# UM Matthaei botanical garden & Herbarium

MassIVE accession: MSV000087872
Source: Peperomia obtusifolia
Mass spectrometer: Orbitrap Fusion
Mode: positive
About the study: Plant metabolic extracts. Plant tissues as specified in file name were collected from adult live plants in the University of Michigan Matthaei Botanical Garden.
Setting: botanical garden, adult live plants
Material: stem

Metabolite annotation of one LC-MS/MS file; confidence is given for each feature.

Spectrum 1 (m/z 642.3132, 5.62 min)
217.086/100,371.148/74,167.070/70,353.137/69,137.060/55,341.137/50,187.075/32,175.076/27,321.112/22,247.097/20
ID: Ion C31H48NO13+, likely [M+NH4]+ of C31H44O13; structure open. Estimated probability 0.97.
Fragment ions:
- 353.137 = C21H21O5+
- 341.137 = C20H21O5+
- 321.112 = C20H17O4+
- 247.097 = C14H15O4+
- 217.086 = C13H13O3+
- 187.075 = C12H11O2+
- 175.076 = C11H11O2+
- 167.070 = C9H11O3+
- 137.060 = C8H9O2+

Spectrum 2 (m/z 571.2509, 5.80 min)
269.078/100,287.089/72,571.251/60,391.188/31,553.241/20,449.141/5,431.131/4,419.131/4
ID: Ion C29H40NaO10+, likely [M+Na]+ of C29H40O10; structure open. Estimated probability 0.93.
Fragment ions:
- 571.251 = precursor
- 553.241 = C29H38NaO9+ (H2O lost)
- 449.141 = C20H26NaO10+
- 431.131 = C20H24NaO9+
- 391.188 = C23H28NaO4+
- 287.089 = C14H16NaO5+
- 269.078 = C14H14NaO4+

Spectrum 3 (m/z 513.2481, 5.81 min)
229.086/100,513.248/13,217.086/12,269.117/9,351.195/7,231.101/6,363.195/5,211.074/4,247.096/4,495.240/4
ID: The ion is C29H37O8+. Estimated probability 0.93.
Fragment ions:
- 513.248 = precursor
- 363.195 = C24H27O3+
- 351.195 = C23H27O3+
- 269.117 = C17H17O3+
- 247.096 = C14H15O4+
- 231.101 = C14H15O3+
- 229.086 = C14H13O3+
- 217.086 = C13H13O3+

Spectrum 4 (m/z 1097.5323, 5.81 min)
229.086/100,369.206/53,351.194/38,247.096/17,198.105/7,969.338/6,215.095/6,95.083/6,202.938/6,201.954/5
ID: The ion is C58H81O20+. Another ion of the same compound would help confirm this. Estimated probability 0.94.
Fragment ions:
- 369.206 = C23H29O4+
- 247.096 = C14H15O4+
- 229.086 = C14H13O3+

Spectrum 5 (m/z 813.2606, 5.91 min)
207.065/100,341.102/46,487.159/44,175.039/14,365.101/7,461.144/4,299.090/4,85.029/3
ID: Ion C40H45O18+, likely [M+H]+ of C40H44O18; structure open. Estimated probability 0.99.
Fragment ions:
- 487.159 = C25H27O10+
- 461.144 = C23H25O10+
- 365.101 = C21H17O6+
- 341.102 = C19H17O6+
- 207.065 = C11H11O4+
- 175.039 = C10H7O3+

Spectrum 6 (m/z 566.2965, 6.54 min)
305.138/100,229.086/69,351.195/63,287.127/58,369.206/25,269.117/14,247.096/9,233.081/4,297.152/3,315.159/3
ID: Ion C29H44NO10+, likely [M+NH4]+ of C29H40O10; structure open. Estimated probability 0.92.
Fragment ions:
- 369.206 = C23H29O4+
- 305.138 = C17H21O5+
- 287.127 = C17H19O4+
- 269.117 = C17H17O3+
- 247.096 = C14H15O4+
- 229.086 = C14H13O3+

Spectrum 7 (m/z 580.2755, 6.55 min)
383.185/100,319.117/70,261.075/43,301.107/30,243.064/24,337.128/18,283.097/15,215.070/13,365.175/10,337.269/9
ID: Ion C29H42NO11+, likely [M+NH4]+ of C29H38O11; structure open. Estimated probability 0.91.
Fragment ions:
- 383.185 = C23H27O5+
- 337.128 = C17H21O7+
- 319.117 = C17H19O6+
- 301.107 = C17H17O5+
- 283.097 = C17H15O4+
- 261.075 = C14H13O5+
- 215.070 = C13H11O3+

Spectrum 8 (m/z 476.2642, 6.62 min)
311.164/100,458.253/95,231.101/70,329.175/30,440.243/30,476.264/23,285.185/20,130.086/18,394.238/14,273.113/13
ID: The ion is C26H38NO7+. Estimated probability 0.95.
Fragment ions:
- 476.264 = precursor
- 458.253 = C26H36NO6+ (H2O lost)
- 440.243 = C26H34NO5+ (2 H2O lost)
- 394.238 = C25H32NO3+ (CH6O4 lost)
- 329.175 = C20H25O4+
- 311.164 = C20H23O3+
- 285.185 = C19H25O2+
- 273.113 = C16H17O4+
- 231.101 = C14H15O3+
- 130.086 = C6H12NO2+

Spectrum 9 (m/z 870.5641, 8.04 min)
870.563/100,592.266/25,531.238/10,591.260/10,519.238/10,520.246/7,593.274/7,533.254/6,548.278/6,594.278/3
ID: Unassigned.

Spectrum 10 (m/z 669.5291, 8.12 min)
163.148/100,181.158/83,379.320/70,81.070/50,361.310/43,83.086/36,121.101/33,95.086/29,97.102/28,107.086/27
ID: The ion is C39H73O8+. Estimated probability 0.94.
Fragment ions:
- 379.320 = C24H43O3+
- 361.310 = C24H41O2+
- 181.158 = C12H21O+
- 163.148 = C12H19+
- 121.101 = C9H13+
- 107.086 = C8H11+
- 97.102 = C7H13+
- 95.086 = C7H11+
- 83.086 = C6H11+
- 81.070 = C6H9+

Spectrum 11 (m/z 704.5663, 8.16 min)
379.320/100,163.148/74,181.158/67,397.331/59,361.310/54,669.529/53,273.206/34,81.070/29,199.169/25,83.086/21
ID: Ion C39H78NO9+, likely [M+NH4]+ of C39H74O9; structure open. Estimated probability 1.00.
Fragment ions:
- 669.529 = C39H73O8+ (H2O + NH3 lost)
- 397.331 = C24H45O4+
- 379.320 = C24H43O3+
- 361.310 = C24H41O2+
- 273.206 = C15H29O4+
- 199.169 = C12H23O2+
- 181.158 = C12H21O+
- 163.148 = C12H19+
- 83.086 = C6H11+
- 81.070 = C6H9+

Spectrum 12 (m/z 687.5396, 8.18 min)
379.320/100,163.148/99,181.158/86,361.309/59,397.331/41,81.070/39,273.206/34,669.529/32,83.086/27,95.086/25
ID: Ion C39H75O9+, likely [M+H]+ of C39H74O9; structure open. Estimated probability 0.99.
Fragment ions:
- 669.529 = C39H73O8+ (H2O lost)
- 397.331 = C24H45O4+
- 379.320 = C24H43O3+
- 361.309 = C24H41O2+
- 273.206 = C15H29O4+
- 181.158 = C12H21O+
- 163.148 = C12H19+
- 95.086 = C7H11+
- 83.086 = C6H11+
- 81.070 = C6H9+

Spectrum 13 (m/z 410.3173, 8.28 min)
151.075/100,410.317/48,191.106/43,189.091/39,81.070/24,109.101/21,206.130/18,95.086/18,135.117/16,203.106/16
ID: Precursor ion composition C28H42O2+; no structure assigned.
Fragment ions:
- 410.317 = precursor
- 206.130 = C13H18O2+•
- 203.106 = C13H15O2+
- 191.106 = C12H15O2+
- 189.091 = C12H13O2+
- 151.075 = C9H11O2+
- 135.117 = C10H15+
- 109.101 = C8H13+
- 95.086 = C7H11+
- 81.070 = C6H9+
